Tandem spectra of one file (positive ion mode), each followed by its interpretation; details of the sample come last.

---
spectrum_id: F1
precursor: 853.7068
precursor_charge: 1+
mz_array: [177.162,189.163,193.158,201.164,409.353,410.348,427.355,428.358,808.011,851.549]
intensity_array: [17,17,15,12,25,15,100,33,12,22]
assignment: [null,"C14H21+","C13H21O+","C15H21+",null,null,"C29H47O2+",null,null,null]
ID: Composition C58H93O4+; not identified further. Confidence 0.93. Eluted at 443 s.

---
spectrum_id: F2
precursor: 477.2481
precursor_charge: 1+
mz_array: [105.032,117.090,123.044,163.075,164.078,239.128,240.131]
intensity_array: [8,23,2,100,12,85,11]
assignment: [null,null,null,"C10H11O2+",null,"C13H19O4+",null]
ID: Composition C26H37O8+; not identified further. Class: Benzene and substituted derivatives. Confidence 0.99. Eluted at 239 s.

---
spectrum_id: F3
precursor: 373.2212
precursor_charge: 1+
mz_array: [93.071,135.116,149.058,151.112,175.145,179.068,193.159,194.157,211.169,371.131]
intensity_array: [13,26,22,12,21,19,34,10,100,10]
assignment: [null,"C10H15+",null,"C10H15O+",null,null,"C13H21O+",null,"C13H23O2+",null]
ID: Ion C19H33O7+, likely [M+H]+ of C19H32O7; structure open. Confidence 0.91. Eluted at 179 s.

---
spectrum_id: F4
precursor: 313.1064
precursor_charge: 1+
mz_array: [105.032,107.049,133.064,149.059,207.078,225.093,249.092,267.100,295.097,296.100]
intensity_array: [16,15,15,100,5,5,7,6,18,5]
assignment: [null,"C7H7O+","C9H9O+","C9H9O2+",null,null,"C17H13O2+ loss of CH2O2 + H2O","C17H15O3+ loss of CH2O2","C18H15O4+ loss of H2O",null]
ID: Ion C18H17O5+, likely [M+H]+ of C18H16O5; structure open. Confidence 0.94. Eluted at 185 s.

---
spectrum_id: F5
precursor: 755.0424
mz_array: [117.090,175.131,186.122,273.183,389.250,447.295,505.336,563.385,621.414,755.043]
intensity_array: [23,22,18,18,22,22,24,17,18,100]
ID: Unknown. Eluted at 506 s.

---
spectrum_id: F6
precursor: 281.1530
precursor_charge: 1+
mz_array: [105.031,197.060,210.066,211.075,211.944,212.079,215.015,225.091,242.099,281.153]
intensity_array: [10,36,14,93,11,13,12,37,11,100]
assignment: [null,"C13H9O2+ loss of C6H12","C14H10O2+•","C14H11O2+ loss of C5H10",null,null,null,"C15H13O2+ loss of C4H8",null,"C19H21O2+ precursor"]
ID: Composition C19H21O2+; not identified further. Confidence 0.98. Eluted at 219 s.
Structure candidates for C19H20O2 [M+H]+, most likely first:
  4-O-Methylhonokiol, C=CCc1ccc(O)c(-c2ccc(OC)c(CC=C)c2)c1 (0.47)
  4-(4-methoxy-2-prop-2-enylphenyl)-2-prop-2-enylphenol, C=CCc1cc(-c2ccc(OC)cc2CC=C)ccc1O (0.09)
  [1,1'-Biphenyl]-4-ol, 2'-methoxy-3,5'-di-2-propenyl-, C=CCc1ccc(OC)c(-c2ccc(O)c(CC=C)c2)c1 (0.04)
  something else (0.40)

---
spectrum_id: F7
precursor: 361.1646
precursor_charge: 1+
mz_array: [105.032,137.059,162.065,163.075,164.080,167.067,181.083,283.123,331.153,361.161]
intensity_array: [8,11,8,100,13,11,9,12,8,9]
assignment: [null,"C8H9O2+",null,"C10H11O2+",null,null,null,null,"C19H23O5+ loss of CH2O","C20H25O6+ precursor"]
ID: Composition C20H25O6+; not identified further. Confidence 0.97. Eluted at 166 s.

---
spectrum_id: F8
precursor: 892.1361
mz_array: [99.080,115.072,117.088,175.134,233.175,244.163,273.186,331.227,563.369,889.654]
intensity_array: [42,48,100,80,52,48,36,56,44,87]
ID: Unassigned. Eluted at 556 s.

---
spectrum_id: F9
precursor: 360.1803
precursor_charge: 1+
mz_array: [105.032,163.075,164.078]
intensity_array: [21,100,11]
assignment: ["C7H5O+","C10H11O2+",null]
ID: Composition C20H26NO5+; not identified further. This ion alone may not settle the call. Confidence 0.98. Eluted at 357 s.

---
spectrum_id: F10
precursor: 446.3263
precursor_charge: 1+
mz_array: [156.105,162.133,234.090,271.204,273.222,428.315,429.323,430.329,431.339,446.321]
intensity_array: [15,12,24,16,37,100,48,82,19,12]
assignment: [null,null,null,"C19H27O+","C19H29O+","C27H42NO3+ loss of H2O","C27H43NO3+•",null,null,"C27H44NO4+ precursor"]
ID: Composition C27H44NO4+; not identified further. Class: Steroids and steroid derivatives. Confidence 0.95. Eluted at 222 s.

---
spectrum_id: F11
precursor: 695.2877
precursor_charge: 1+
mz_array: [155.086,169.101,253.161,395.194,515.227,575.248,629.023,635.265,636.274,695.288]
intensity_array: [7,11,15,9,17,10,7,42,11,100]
assignment: [null,"C13H13+",null,null,"C26H36NaO9+",null,null,"C30H44NaO13+ loss of C2H4O2",null,"C32H48NaO15+ precursor"]
ID: Composition C32H48NaO15+; not identified further. Confidence 0.96. Eluted at 286 s.

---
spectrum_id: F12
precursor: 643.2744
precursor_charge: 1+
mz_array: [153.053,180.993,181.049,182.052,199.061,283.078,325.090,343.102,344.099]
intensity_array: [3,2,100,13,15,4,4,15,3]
assignment: [null,null,"C9H9O4+",null,"C9H11O5+",null,"C15H17O8+","C15H19O9+",null]
ID: Composition C34H43O12+; not identified further. Class: Tannins. Confidence 0.99. Eluted at 238 s.

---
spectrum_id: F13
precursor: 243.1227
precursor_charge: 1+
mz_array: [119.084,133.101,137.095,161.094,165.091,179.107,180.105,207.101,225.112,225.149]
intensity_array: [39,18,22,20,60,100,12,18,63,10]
assignment: [null,"C10H13+",null,null,"C10H13O2+ loss of C2H6O3","C11H15O2+ loss of CH2O2 + H2O",null,"C12H15O3+ loss of 2 H2O","C12H17O4+ loss of H2O",null]
ID: Ion C12H19O5+, likely [M+H]+ of C12H18O5; structure open. Confidence 0.94. Eluted at 151 s.
Structure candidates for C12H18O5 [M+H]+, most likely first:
  O=C(O)CCC12CCCCC1(O)OC(=O)CC2 (0.10)
  O=C(O)CCC1(CCC(=O)O)CCCCC1=O (0.09)
  O=C(O)CCCCC1C(=O)CCC1CC(=O)O (in silico) (0.07)
  CC1CCC(CC(=O)O)C(CCC(=O)O)C1=O (0.05)
  3-[3-(2-carboxyethyl)-2-oxocyclohexyl]propanoic acid, O=C(O)CCC1CCCC(CCC(=O)O)C1=O (0.04)
  something else (0.65)

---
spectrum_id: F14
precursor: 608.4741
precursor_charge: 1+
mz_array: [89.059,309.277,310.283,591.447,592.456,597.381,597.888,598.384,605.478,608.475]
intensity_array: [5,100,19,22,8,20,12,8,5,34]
assignment: [null,"C20H37O2+",null,"C32H63O9+ loss of NH3",null,null,null,null,null,"C32H66NO9+ precursor"]
ID: Ion C32H66NO9+, likely [M+NH4]+ of C32H62O9; structure open. Class: Fatty Acyls. Confidence 0.96. Eluted at 458 s.
Structure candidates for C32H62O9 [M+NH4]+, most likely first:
  CCCCCCCCC=CCCCCCCCC(=O)OCCOCCOCCOCCOCCOCCOCCO (in silico) (0.18)
  something else (0.82)

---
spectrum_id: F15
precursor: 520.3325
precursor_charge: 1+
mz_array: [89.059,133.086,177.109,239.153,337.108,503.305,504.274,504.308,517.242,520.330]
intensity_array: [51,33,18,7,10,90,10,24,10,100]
assignment: ["C4H9O2+","C6H13O3+",null,null,null,"C22H47O12+ loss of NH3",null,null,null,"C22H50NO12+ precursor"]
ID: [M+NH4]+ of C22H46O12: undecaethylene glycol, OCCOCCOCCOCCOCCOCCOCCOCCOCCOCCOCCO. Class: Organooxygen compounds. Confidence 0.92. Eluted at 157 s.
Structure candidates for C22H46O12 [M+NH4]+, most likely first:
  undecaethylene glycol, OCCOCCOCCOCCOCCOCCOCCOCCOCCOCCOCCO (0.92)
  something else (0.08)

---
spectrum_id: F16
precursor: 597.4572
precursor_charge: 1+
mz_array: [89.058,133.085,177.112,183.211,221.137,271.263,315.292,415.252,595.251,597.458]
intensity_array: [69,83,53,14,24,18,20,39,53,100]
assignment: [null,"C6H13O3+","C8H17O4+","C13H27+","C10H21O5+","C17H35O2+",null,"C18H39O10+",null,"C31H65O10+ precursor"]
ID: Ion C31H65O10+, likely [M+H]+ of C31H64O10; structure open. Class: Organooxygen compounds. Confidence 0.96. Eluted at 405 s.
Structure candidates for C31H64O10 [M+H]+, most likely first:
  CCCCCCCCCCCCCOCCOCCOCCOCCOCCOCCOCCOCCOCCO (0.26)
  CC(C)CCCCCCCCCCOCCOCCOCCOCCOCCOCCOCCOCCOCCO (0.04)
  CCCCCCCCCCC(C)COCCOCCOCCOCCOCCOCCOCCOCCOCCO (0.03)
  something else (0.67)

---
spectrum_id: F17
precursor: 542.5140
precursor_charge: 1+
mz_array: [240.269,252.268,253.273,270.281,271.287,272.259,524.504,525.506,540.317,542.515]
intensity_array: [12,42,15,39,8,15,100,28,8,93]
assignment: ["C16H34N+","C17H34N+",null,null,null,"C16H34NO2+","C33H66NO3+ loss of H2O",null,null,"C33H68NO4+ precursor"]
ID: Ion C33H68NO4+, likely [M+H]+ of C33H67NO4; structure open. Class: Sphingolipids. Confidence 0.96. Eluted at 565 s.

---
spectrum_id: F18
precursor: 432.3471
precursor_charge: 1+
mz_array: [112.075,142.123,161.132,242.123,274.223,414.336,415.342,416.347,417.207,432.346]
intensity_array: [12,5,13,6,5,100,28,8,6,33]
assignment: ["C6H10NO+","C8H16NO+","C12H17+",null,null,"C27H44NO2+ loss of H2O","C27H45NO2+•",null,null,"C27H46NO3+ precursor"]
ID: Ion C27H46NO3+, likely [M+H]+ of C27H45NO3; structure open. Class: Steroids and steroid derivatives. Confidence 0.91. Eluted at 232 s.
Structure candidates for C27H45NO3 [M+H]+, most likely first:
  CC1CNC2C(C)C3C(CC4C5CCC6CC(O)CCC6(C)C5CCC43C)OC2(O)C1 (0.35)
  CC1CNC2(CC1O)OC1CC3C4CCC5CC(O)CCC5(C)C4CCC3(C)C1C2C (0.06)
  Peimine, CC1CCC2N(C1)CC1C3CC4C(CC(O)C5CC(O)CCC54C)C3CCC1C2(C)O (0.03)
  something else (0.56)

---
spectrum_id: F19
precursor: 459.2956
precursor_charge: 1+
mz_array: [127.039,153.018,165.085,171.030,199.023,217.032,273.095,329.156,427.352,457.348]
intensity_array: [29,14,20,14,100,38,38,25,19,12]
assignment: ["C6H7O3+","C7H5O4+",null,null,"C8H7O6+",null,"C12H17O7+",null,null,null]
ID: Composition C24H43O8+; not identified further. Class: Carboxylic acids and derivatives. Confidence 0.91. Eluted at 443 s.
Structure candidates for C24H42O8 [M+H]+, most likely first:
  tetratert-butyl butane-1,2,3,4-tetracarboxylate, CC(C)(C)OC(=O)CC(C(=O)OC(C)(C)C)C(CC(=O)OC(C)(C)C)C(=O)OC(C)(C)C (0.14)
  tetratert-butyl butane-1,1,4,4-tetracarboxylate, CC(C)(C)OC(=O)C(CCC(C(=O)OC(C)(C)C)C(=O)OC(C)(C)C)C(=O)OC(C)(C)C (0.11)
  tetrakis(2-methylpropyl) butane-1,2,3,4-tetracarboxylate, CC(C)COC(=O)CC(C(=O)OCC(C)C)C(CC(=O)OCC(C)C)C(=O)OCC(C)C (0.08)
  tetrabutyl butane-1,2,3,4-tetracarboxylate, CCCCOC(=O)CC(C(=O)OCCCC)C(CC(=O)OCCCC)C(=O)OCCCC (0.04)
  tetrabutan-2-yl butane-1,2,3,4-tetracarboxylate, CCC(C)OC(=O)CC(C(=O)OC(C)CC)C(CC(=O)OC(C)CC)C(=O)OC(C)CC (0.04)
  something else (0.59)

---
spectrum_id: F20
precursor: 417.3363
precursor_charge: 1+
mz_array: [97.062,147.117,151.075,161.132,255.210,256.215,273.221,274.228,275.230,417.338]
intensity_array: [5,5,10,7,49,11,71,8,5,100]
assignment: [null,"C11H15+",null,"C12H17+","C19H27+",null,"C19H29O+",null,null,"C27H45O3+ precursor"]
ID: Formula C27H44O3, ion [M+H]+. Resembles Tigogenin (CC1CCC2(OC1)OC1CC3C4CCC5CC(O)CCC5(C)C4CCC3(C)C1C2C) but not peak for peak; possibly an isomer. (Prenol lipids). Eluted at 464 s.

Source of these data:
Source: Homo sapiens
Mass spectrometer: maXis
This injection: material: feces
Project: Danone fermentation study
Keywords: fecal, fermentation, fermented foods
